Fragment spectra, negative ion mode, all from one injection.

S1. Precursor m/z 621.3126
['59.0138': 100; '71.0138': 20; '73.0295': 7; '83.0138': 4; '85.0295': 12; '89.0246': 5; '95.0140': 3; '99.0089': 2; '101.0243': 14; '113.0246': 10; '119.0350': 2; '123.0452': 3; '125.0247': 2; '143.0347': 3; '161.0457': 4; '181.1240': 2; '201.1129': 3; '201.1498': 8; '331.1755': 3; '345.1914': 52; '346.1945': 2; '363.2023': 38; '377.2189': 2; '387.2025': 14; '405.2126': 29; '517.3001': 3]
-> Composition C29H49O14-; not identified further. Collision energy 27.5.
Fragment ions: 405.2126 C19H33O9-; 387.2025 C19H31O8-; 363.2023 C17H31O8-; 345.1914 C17H29O7-; 201.1498 C11H21O3-; 161.0457 C6H9O5-; 113.0246 C5H5O3-; 101.0243 C4H5O3-; 89.0246 C3H5O3-; 85.0295 C4H5O2-; 83.0138 C4H3O2-; 73.0295 C3H5O2-; 71.0138 C3H3O2-; 59.0138 C2H3O2-

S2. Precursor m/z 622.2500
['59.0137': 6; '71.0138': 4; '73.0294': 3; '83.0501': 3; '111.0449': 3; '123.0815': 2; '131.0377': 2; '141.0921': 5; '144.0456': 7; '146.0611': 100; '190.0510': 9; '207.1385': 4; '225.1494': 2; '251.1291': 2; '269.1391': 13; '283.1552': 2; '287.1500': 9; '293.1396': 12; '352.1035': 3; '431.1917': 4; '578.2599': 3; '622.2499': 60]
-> Ion formula probably C30H40NO13-. Collision energy 27.5.
Fragment ions: 622.2499 C30H40NO13- precursor; 431.1917 C20H31O10-; 293.1396 C16H21O5-; 287.1500 C14H23O6-; 269.1391 C14H21O5-; 190.0510 C10H8NO3-; 146.0611 C9H8NO-; 144.0456 C9H6NO-; 141.0921 C8H13O2-; 59.0137 C2H3O2-

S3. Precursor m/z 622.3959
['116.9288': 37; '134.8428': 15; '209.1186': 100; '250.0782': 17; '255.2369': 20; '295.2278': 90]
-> No confident match or formula. Collision energy 27.5.

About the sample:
Source given for the study: Stemona japonica
Mass spectrometer: Q Exactive
Dataset: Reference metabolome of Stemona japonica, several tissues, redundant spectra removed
